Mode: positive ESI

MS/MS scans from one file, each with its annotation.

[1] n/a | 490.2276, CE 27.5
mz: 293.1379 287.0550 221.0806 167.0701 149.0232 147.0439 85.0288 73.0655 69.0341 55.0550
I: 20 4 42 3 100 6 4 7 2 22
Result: Likely formula C22H32O11 ([M+NH4]+, ion C22H36NO11+). Estimated probability 0.95.
Peak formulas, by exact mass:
  m/z 55.0550 C4H7+
  m/z 73.0655 C4H9O+
  m/z 147.0439 C9H7O2+
  m/z 149.0232 C8H5O3+
  m/z 221.0806 C12H13O4+
  m/z 293.1379 C16H21O5+

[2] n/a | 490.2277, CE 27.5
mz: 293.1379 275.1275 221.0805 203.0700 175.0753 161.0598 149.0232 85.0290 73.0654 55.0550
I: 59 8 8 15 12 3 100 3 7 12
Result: Likely formula C22H32O11 ([M+NH4]+, ion C22H36NO11+). Estimated probability 0.99.
Peak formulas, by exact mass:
  m/z 55.0550 C4H7+
  m/z 73.0654 C4H9O+
  m/z 149.0232 C8H5O3+
  m/z 175.0753 C11H11O2+
  m/z 203.0700 C12H11O3+
  m/z 221.0805 C12H13O4+
  m/z 293.1379 C16H21O5+

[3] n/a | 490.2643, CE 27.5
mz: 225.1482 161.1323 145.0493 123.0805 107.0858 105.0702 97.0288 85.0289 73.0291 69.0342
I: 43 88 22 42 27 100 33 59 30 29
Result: Likely formula C23H36O10 ([M+NH4]+, ion C23H40NO10+). Estimated probability 0.97.
Peak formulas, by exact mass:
  m/z 69.0342 C4H5O+
  m/z 73.0291 C3H5O2+
  m/z 85.0289 C4H5O2+
  m/z 97.0288 C5H5O2+
  m/z 105.0702 C8H9+
  m/z 107.0858 C8H11+
  m/z 123.0805 C8H11O+
  m/z 145.0493 C6H9O4+
  m/z 161.1323 C12H17+
  m/z 225.1482 C13H21O3+

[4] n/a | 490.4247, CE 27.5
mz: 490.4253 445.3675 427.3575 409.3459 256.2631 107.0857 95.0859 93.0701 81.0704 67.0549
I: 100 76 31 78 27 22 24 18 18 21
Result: The ion is C31H56NO3+. Estimated probability 0.98.
Peak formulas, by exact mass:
  m/z 67.0549 C5H7+
  m/z 81.0704 C6H9+
  m/z 93.0701 C7H9+
  m/z 95.0859 C7H11+
  m/z 107.0857 C8H11+
  m/z 256.2631 C16H34NO+
  m/z 409.3459 C29H45O+ (loss of C2H11NO2)
  m/z 427.3575 C29H47O2+ (loss of C2H9NO)
  m/z 445.3675 C29H49O3+ (loss of C2H7N)
  m/z 490.4253 C31H56NO3+ precursor

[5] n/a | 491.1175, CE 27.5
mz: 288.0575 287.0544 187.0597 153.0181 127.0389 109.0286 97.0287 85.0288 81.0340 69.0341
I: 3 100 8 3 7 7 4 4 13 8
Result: C23H22O12, [M+H]+: kaempferol-O-acetylhexoside or an isomer (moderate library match). CC(=O)OCC1OC(Oc2c(-c3ccc(O)cc3)oc3cc(O)cc(O)c3c2=O)C(O)C(O)C1O.
Peak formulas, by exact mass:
  m/z 109.0286 C6H5O2+
  m/z 127.0389 C6H7O3+
  m/z 187.0597 C8H11O5+
  m/z 287.0544 C15H11O6+

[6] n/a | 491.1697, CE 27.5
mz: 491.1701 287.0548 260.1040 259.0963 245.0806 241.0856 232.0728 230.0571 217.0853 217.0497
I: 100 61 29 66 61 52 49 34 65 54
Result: The ion is C28H27O8+. Estimated probability 0.96.
Peak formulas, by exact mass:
  m/z 217.0497 C12H9O4+
  m/z 217.0853 C13H13O3+
  m/z 230.0571 C13H10O4+•
  m/z 232.0728 C13H12O4+•
  m/z 241.0856 C15H13O3+
  m/z 245.0806 C14H13O4+
  m/z 259.0963 C15H15O4+
  m/z 260.1040 C15H16O4+•
  m/z 287.0548 C15H11O6+
  m/z 491.1701 C28H27O8+ precursor

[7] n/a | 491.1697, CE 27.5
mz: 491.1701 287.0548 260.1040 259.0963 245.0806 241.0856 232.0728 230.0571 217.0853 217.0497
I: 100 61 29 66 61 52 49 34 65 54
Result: The ion is C28H27O8+. Estimated probability 0.96.
Peak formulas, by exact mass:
  m/z 217.0497 C12H9O4+
  m/z 217.0853 C13H13O3+
  m/z 230.0571 C13H10O4+•
  m/z 232.0728 C13H12O4+•
  m/z 241.0856 C15H13O3+
  m/z 245.0806 C14H13O4+
  m/z 259.0963 C15H15O4+
  m/z 260.1040 C15H16O4+•
  m/z 287.0548 C15H11O6+
  m/z 491.1701 C28H27O8+ precursor

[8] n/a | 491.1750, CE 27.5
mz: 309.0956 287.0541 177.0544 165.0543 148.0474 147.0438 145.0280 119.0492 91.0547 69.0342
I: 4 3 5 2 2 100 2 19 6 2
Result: Likely formula C21H30O13 ([M+H]+, ion C21H31O13+). Estimated probability 0.99.
Peak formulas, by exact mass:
  m/z 91.0547 C7H7+
  m/z 119.0492 C8H7O+
  m/z 147.0438 C9H7O2+
  m/z 177.0544 C10H9O3+
Structure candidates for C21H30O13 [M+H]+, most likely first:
  O=C(C=Cc1ccc(O)cc1)OCC1OC(OCC(O)C(O)C(O)C(O)CO)C(O)C(O)C1O (in silico), p=17%
  something else, p=83%

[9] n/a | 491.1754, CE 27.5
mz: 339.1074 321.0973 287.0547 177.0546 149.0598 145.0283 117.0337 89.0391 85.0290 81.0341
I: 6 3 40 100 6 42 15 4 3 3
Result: Likely formula C21H30O13 ([M+H]+, ion C21H31O13+). Estimated probability 0.96.
Peak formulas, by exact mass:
  m/z 89.0391 C7H5+
  m/z 117.0337 C8H5O+
  m/z 145.0283 C9H5O2+
  m/z 149.0598 C9H9O2+
  m/z 177.0546 C10H9O3+
  m/z 339.1074 C16H19O8+
Structure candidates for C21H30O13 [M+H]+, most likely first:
  COc1cc(C=CC(=O)OCC2OC(OCC(O)C(O)C(O)CO)C(O)C(O)C2O)ccc1O (in silico), p=20%
  something else, p=80%

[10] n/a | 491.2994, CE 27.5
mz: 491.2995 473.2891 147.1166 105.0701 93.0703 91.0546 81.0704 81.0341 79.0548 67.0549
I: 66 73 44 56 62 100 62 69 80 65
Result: The ion is C28H43O7+. Estimated probability 0.93.
Peak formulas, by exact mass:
  m/z 67.0549 C5H7+
  m/z 79.0548 C6H7+
  m/z 81.0341 C5H5O+
  m/z 81.0704 C6H9+
  m/z 91.0546 C7H7+
  m/z 93.0703 C7H9+
  m/z 105.0701 C8H9+
  m/z 147.1166 C11H15+
  m/z 473.2891 C28H41O6+ (loss of H2O)
  m/z 491.2995 C28H43O7+ precursor

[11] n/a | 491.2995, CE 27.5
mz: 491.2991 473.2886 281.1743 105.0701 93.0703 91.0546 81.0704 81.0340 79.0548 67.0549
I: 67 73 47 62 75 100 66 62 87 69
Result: The ion is C28H43O7+. Estimated probability 0.93.
Peak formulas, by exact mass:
  m/z 67.0549 C5H7+
  m/z 79.0548 C6H7+
  m/z 81.0340 C5H5O+
  m/z 81.0704 C6H9+
  m/z 91.0546 C7H7+
  m/z 93.0703 C7H9+
  m/z 105.0701 C8H9+
  m/z 281.1743 C16H25O4+
  m/z 473.2886 C28H41O6+ (loss of H2O)
  m/z 491.2991 C28H43O7+ precursor

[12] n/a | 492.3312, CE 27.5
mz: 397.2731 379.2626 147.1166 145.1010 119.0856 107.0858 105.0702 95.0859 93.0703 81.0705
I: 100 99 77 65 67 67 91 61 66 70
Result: Likely formula C28H42O6 ([M+NH4]+, ion C28H46NO6+). Estimated probability 0.97.
Peak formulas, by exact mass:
  m/z 81.0705 C6H9+
  m/z 93.0703 C7H9+
  m/z 95.0859 C7H11+
  m/z 105.0702 C8H9+
  m/z 107.0858 C8H11+
  m/z 119.0856 C9H11+
  m/z 145.1010 C11H13+
  m/z 147.1166 C11H15+
  m/z 379.2626 C26H35O2+
  m/z 397.2731 C26H37O3+ (loss of C2H9NO3)

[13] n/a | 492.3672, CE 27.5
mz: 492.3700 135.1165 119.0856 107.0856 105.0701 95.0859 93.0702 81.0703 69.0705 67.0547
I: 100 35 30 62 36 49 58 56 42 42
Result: The ion is C29H50NO5+. Estimated probability 1.00.
Peak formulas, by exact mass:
  m/z 67.0547 C5H7+
  m/z 69.0705 C5H9+
  m/z 81.0703 C6H9+
  m/z 93.0702 C7H9+
  m/z 95.0859 C7H11+
  m/z 105.0701 C8H9+
  m/z 107.0856 C8H11+
  m/z 119.0856 C9H11+
  m/z 135.1165 C10H15+
  m/z 492.3700 C29H50NO5+ precursor

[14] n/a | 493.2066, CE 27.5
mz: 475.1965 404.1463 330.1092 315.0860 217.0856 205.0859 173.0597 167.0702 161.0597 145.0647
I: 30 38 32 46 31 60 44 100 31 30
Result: Likely formula C25H32O10 ([M+H]+, ion C25H33O10+). Estimated probability 0.95.
Peak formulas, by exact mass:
  m/z 145.0647 C10H9O+
  m/z 161.0597 C10H9O2+
  m/z 167.0702 C9H11O3+
  m/z 173.0597 C11H9O2+
  m/z 205.0859 C12H13O3+
  m/z 217.0856 C13H13O3+
  m/z 315.0860 C17H15O6+
  m/z 330.1092 C18H18O6+•
  m/z 404.1463 C21H24O8+•
  m/z 475.1965 C25H31O9+ (loss of H2O)

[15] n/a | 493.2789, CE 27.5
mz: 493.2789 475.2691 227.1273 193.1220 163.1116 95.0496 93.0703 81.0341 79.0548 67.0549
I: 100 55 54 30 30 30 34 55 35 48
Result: Ion formula probably C27H41O8+. Estimated probability 0.81.
Peak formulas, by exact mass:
  m/z 67.0549 C5H7+
  m/z 79.0548 C6H7+
  m/z 81.0341 C5H5O+
  m/z 93.0703 C7H9+
  m/z 95.0496 C6H7O+
  m/z 163.1116 C11H15O+
  m/z 193.1220 C12H17O2+
  m/z 227.1273 C12H19O4+
  m/z 475.2691 C27H39O7+ (loss of H2O)
  m/z 493.2789 C27H41O8+ precursor

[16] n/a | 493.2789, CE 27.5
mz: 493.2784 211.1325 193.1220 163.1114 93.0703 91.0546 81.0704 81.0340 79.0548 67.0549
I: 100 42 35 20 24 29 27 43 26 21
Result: Ion formula probably C27H41O8+. Estimated probability 0.81.
Peak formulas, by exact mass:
  m/z 67.0549 C5H7+
  m/z 79.0548 C6H7+
  m/z 81.0340 C5H5O+
  m/z 81.0704 C6H9+
  m/z 91.0546 C7H7+
  m/z 93.0703 C7H9+
  m/z 163.1114 C11H15O+
  m/z 193.1220 C12H17O2+
  m/z 211.1325 C12H19O3+
  m/z 493.2784 C27H41O8+ precursor

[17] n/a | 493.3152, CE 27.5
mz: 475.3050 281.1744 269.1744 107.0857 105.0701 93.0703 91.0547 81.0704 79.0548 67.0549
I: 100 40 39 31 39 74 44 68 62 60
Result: The ion is C28H45O7+. Estimated probability 0.96.
Peak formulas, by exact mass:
  m/z 67.0549 C5H7+
  m/z 79.0548 C6H7+
  m/z 81.0704 C6H9+
  m/z 91.0547 C7H7+
  m/z 93.0703 C7H9+
  m/z 105.0701 C8H9+
  m/z 107.0857 C8H11+
  m/z 269.1744 C15H25O4+
  m/z 281.1744 C16H25O4+
  m/z 475.3050 C28H43O6+ (loss of H2O)

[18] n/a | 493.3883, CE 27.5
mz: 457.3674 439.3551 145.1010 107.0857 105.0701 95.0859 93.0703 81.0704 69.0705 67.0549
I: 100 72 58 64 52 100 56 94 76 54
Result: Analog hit: Panaxatriol | CC1(C)CCCC(C)(C2CCC3(C)C2C(O)CC2C4(C)CCC(O)C(C)(C)C4C(O)CC23C)O1 | [M+H-H2O]+ | delta +34.0055 | +H2O2. That gives C30H53O5+. The scaffold is a hypothesis.
Peak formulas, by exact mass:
  m/z 67.0549 C5H7+
  m/z 69.0705 C5H9+
  m/z 81.0704 C6H9+
  m/z 93.0703 C7H9+
  m/z 95.0859 C7H11+
  m/z 105.0701 C8H9+
  m/z 107.0857 C8H11+
  m/z 145.1010 C11H13+
  m/z 457.3674 C30H49O3+ (loss of 2 H2O)

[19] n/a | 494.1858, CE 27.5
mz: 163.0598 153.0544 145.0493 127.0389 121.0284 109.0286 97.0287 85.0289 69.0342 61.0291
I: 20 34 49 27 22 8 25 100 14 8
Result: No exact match. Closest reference: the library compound, C=CCc1ccc(OC2OC(COC3OC(CO)C(O)C(O)C3O)C(O)C(O)C2O)c(O)c1 ([M+NH4]+ 492.2076), shifted by +1.9793 (+O -CH2). Likely C20H28O13, observed as [M+NH4]+. The formula is firmer than the structure.
Peak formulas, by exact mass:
  m/z 61.0291 C2H5O2+
  m/z 69.0342 C4H5O+
  m/z 85.0289 C4H5O2+
  m/z 97.0287 C5H5O2+
  m/z 109.0286 C6H5O2+
  m/z 127.0389 C6H7O3+
  m/z 145.0493 C6H9O4+
  m/z 153.0544 C8H9O3+
  m/z 163.0598 C6H11O5+

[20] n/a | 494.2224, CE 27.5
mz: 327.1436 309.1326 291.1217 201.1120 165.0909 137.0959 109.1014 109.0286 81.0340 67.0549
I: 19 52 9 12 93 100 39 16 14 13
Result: Likely formula C21H32O12 ([M+NH4]+, ion C21H36NO12+). Estimated probability 0.99.
Peak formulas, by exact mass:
  m/z 67.0549 C5H7+
  m/z 81.0340 C5H5O+
  m/z 109.0286 C6H5O2+
  m/z 109.1014 C8H13+
  m/z 137.0959 C9H13O+
  m/z 165.0909 C10H13O2+
  m/z 201.1120 C10H17O4+
  m/z 327.1436 C16H23O7+

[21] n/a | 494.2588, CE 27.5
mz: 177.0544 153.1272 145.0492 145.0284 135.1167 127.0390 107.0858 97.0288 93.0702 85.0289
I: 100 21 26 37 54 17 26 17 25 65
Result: Likely formula C22H36O11 ([M+NH4]+, ion C22H40NO11+). Estimated probability 0.99.
Peak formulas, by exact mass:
  m/z 85.0289 C4H5O2+
  m/z 93.0702 C7H9+
  m/z 97.0288 C5H5O2+
  m/z 107.0858 C8H11+
  m/z 127.0390 C6H7O3+
  m/z 135.1167 C10H15+
  m/z 145.0284 C9H5O2+
  m/z 145.0492 C6H9O4+
  m/z 153.1272 C10H17O+
  m/z 177.0544 C10H9O3+

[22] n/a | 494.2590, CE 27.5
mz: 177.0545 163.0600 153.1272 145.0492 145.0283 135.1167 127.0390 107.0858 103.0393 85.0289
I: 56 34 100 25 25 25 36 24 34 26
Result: Likely formula C22H36O11 ([M+NH4]+, ion C22H40NO11+). Estimated probability 0.94.
Peak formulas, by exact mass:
  m/z 85.0289 C4H5O2+
  m/z 103.0393 C4H7O3+
  m/z 107.0858 C8H11+
  m/z 127.0390 C6H7O3+
  m/z 135.1167 C10H15+
  m/z 145.0283 C9H5O2+
  m/z 145.0492 C6H9O4+
  m/z 153.1272 C10H17O+
  m/z 163.0600 C6H11O5+
  m/z 177.0545 C10H9O3+

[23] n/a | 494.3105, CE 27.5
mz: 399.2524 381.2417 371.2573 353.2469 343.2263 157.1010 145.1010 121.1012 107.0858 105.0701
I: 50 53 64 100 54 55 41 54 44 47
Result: Likely formula C27H40O7 ([M+NH4]+, ion C27H44NO7+). Estimated probability 0.97.
Peak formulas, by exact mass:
  m/z 105.0701 C8H9+
  m/z 107.0858 C8H11+
  m/z 121.1012 C9H13+
  m/z 145.1010 C11H13+
  m/z 157.1010 C12H13+
  m/z 343.2263 C22H31O3+
  m/z 353.2469 C24H33O2+
  m/z 371.2573 C24H35O3+
  m/z 381.2417 C25H33O3+
  m/z 399.2524 C25H35O4+ (loss of C2H9NO3)

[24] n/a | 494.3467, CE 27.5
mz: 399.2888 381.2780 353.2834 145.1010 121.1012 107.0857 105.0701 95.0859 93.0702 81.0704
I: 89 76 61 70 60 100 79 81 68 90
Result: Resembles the [M+H]+ spectrum of Methyl Deoxycholate (COC(=O)CCC(C)C1CCC2C3CCC4CC(O)CCC4(C)C3CC(O)C12C, m/z 407.3156); the precursor differs by +C3H5NO2. Formula C28H47NO6, [M+H]+. The link is tentative.
Peak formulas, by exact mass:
  m/z 81.0704 C6H9+
  m/z 93.0702 C7H9+
  m/z 95.0859 C7H11+
  m/z 105.0701 C8H9+
  m/z 107.0857 C8H11+
  m/z 121.1012 C9H13+
  m/z 145.1010 C11H13+

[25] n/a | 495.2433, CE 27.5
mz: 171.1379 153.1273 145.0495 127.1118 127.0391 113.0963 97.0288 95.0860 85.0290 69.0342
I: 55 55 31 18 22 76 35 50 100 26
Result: The ion is C22H39O12+. Estimated probability 0.97.
Peak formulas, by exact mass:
  m/z 69.0342 C4H5O+
  m/z 85.0290 C4H5O2+
  m/z 95.0860 C7H11+
  m/z 97.0288 C5H5O2+
  m/z 113.0963 C7H13O+
  m/z 127.0391 C6H7O3+
  m/z 127.1118 C8H15O+
  m/z 145.0495 C6H9O4+
  m/z 153.1273 C10H17O+
  m/z 171.1379 C10H19O2+

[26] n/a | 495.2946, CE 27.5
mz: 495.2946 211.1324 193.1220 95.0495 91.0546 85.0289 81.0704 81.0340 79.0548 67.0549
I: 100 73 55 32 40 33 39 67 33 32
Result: Ion formula probably C27H43O8+. Estimated probability 0.83.
Peak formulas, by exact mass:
  m/z 67.0549 C5H7+
  m/z 79.0548 C6H7+
  m/z 81.0340 C5H5O+
  m/z 81.0704 C6H9+
  m/z 85.0289 C4H5O2+
  m/z 91.0546 C7H7+
  m/z 95.0495 C6H7O+
  m/z 193.1220 C12H17O2+
  m/z 211.1324 C12H19O3+
  m/z 495.2946 C27H43O8+ precursor

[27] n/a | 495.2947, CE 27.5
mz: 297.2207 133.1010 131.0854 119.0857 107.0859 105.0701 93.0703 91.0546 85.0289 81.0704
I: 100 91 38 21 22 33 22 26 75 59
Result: The ion is C27H43O8+. Estimated probability 1.00.
Peak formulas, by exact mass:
  m/z 81.0704 C6H9+
  m/z 85.0289 C4H5O2+
  m/z 91.0546 C7H7+
  m/z 93.0703 C7H9+
  m/z 105.0701 C8H9+
  m/z 107.0859 C8H11+
  m/z 119.0857 C9H11+
  m/z 131.0854 C10H11+
  m/z 133.1010 C10H13+
  m/z 297.2207 C21H29O+

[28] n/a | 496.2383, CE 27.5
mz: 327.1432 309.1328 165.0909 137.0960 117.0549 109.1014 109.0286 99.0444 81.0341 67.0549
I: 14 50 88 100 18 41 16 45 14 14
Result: Likely formula C21H34O12 ([M+NH4]+, ion C21H38NO12+). Estimated probability 0.99.
Peak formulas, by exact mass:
  m/z 67.0549 C5H7+
  m/z 81.0341 C5H5O+
  m/z 99.0444 C5H7O2+
  m/z 109.0286 C6H5O2+
  m/z 109.1014 C8H13+
  m/z 117.0549 C5H9O3+
  m/z 137.0960 C9H13O+
  m/z 165.0909 C10H13O2+

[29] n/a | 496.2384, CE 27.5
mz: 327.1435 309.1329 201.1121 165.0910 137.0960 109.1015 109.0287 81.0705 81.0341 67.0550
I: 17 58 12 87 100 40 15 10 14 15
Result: Likely formula C21H34O12 ([M+NH4]+, ion C21H38NO12+). Estimated probability 0.99.
Peak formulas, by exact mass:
  m/z 67.0550 C5H7+
  m/z 81.0341 C5H5O+
  m/z 81.0705 C6H9+
  m/z 109.0287 C6H5O2+
  m/z 109.1015 C8H13+
  m/z 137.0960 C9H13O+
  m/z 165.0910 C10H13O2+
  m/z 201.1121 C10H17O4+

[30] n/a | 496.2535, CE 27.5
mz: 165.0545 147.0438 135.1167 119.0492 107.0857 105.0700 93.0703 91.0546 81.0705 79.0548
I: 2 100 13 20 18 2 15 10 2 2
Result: Likely formula C25H34O9 ([M+NH4]+, ion C25H38NO9+). Estimated probability 0.99.
Peak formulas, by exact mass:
  m/z 91.0546 C7H7+
  m/z 93.0703 C7H9+
  m/z 107.0857 C8H11+
  m/z 119.0492 C8H7O+
  m/z 135.1167 C10H15+
  m/z 147.0438 C9H7O2+

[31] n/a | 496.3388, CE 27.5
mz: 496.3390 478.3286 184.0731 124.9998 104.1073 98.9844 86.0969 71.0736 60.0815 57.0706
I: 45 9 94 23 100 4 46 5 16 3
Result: LPC 16:0, C24H50NO7P, [M+H]+; lysophosphatidylcholine by its class-specific fragments.
Peak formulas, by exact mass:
  m/z 60.0815 C3H10N+
  m/z 86.0969 C5H12N+
  m/z 104.1073 C5H14NO+
  m/z 124.9998 C2H6O4P+
  m/z 184.0731 C5H15NO4P+
  m/z 478.3286 C24H49NO6P+ (loss of H2O)
  m/z 496.3390 C24H51NO7P+ precursor

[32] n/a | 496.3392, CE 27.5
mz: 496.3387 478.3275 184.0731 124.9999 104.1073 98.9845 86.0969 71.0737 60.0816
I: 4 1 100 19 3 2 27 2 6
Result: LPC 16:0, C24H50NO7P, [M+H]+; lysophosphatidylcholine by its class-specific fragments.
Peak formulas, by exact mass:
  m/z 60.0816 C3H10N+
  m/z 86.0969 C5H12N+
  m/z 124.9999 C2H6O4P+
  m/z 184.0731 C5H15NO4P+
  m/z 496.3387 C24H51NO7P+ precursor

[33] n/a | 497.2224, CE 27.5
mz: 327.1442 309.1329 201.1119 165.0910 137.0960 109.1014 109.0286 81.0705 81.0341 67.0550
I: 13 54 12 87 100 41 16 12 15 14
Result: Likely formula C21H36O13 ([M+H]+, ion C21H37O13+). Estimated probability 0.94.
Peak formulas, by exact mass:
  m/z 67.0550 C5H7+
  m/z 81.0341 C5H5O+
  m/z 81.0705 C6H9+
  m/z 109.0286 C6H5O2+
  m/z 109.1014 C8H13+
  m/z 137.0960 C9H13O+
  m/z 165.0910 C10H13O2+
  m/z 201.1119 C10H17O4+

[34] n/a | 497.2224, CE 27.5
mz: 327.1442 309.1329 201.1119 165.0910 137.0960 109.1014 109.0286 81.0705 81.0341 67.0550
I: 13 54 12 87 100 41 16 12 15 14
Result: Likely formula C21H36O13 ([M+H]+, ion C21H37O13+). Estimated probability 0.94.
Peak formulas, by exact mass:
  m/z 67.0550 C5H7+
  m/z 81.0341 C5H5O+
  m/z 81.0705 C6H9+
  m/z 109.0286 C6H5O2+
  m/z 109.1014 C8H13+
  m/z 137.0960 C9H13O+
  m/z 165.0910 C10H13O2+
  m/z 201.1119 C10H17O4+

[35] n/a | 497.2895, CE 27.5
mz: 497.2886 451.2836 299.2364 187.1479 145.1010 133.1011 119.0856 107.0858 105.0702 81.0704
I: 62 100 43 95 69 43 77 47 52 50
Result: The ion is C30H41O6+. Estimated probability 1.00.
Peak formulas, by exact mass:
  m/z 81.0704 C6H9+
  m/z 105.0702 C8H9+
  m/z 107.0858 C8H11+
  m/z 119.0856 C9H11+
  m/z 133.1011 C10H13+
  m/z 145.1010 C11H13+
  m/z 187.1479 C14H19+
  m/z 299.2364 C21H31O+
  m/z 451.2836 C29H39O4+ (loss of CH2O2)
  m/z 497.2886 C30H41O6+ precursor

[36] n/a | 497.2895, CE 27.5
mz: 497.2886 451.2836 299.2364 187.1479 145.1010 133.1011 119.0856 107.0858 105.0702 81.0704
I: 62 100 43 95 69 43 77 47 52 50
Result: The ion is C30H41O6+. Estimated probability 1.00.
Peak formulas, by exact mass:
  m/z 81.0704 C6H9+
  m/z 105.0702 C8H9+
  m/z 107.0858 C8H11+
  m/z 119.0856 C9H11+
  m/z 133.1011 C10H13+
  m/z 145.1010 C11H13+
  m/z 187.1479 C14H19+
  m/z 299.2364 C21H31O+
  m/z 451.2836 C29H39O4+ (loss of CH2O2)
  m/z 497.2886 C30H41O6+ precursor

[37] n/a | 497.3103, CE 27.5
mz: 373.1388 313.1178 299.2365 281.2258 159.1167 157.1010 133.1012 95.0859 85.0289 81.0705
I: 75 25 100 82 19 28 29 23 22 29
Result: The ion is C27H45O8+. Estimated probability 1.00.
Peak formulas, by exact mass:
  m/z 81.0705 C6H9+
  m/z 85.0289 C4H5O2+
  m/z 95.0859 C7H11+
  m/z 133.1012 C10H13+
  m/z 157.1010 C12H13+
  m/z 159.1167 C12H15+
  m/z 299.2365 C21H31O+

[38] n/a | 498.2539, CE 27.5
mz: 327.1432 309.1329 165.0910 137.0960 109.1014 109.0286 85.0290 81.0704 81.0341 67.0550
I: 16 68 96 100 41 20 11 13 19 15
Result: Likely formula C21H36O12 ([M+NH4]+, ion C21H40NO12+). Estimated probability 0.98.
Peak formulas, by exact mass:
  m/z 67.0550 C5H7+
  m/z 81.0341 C5H5O+
  m/z 81.0704 C6H9+
  m/z 85.0290 C4H5O2+
  m/z 109.0286 C6H5O2+
  m/z 109.1014 C8H13+
  m/z 137.0960 C9H13O+
  m/z 165.0910 C10H13O2+
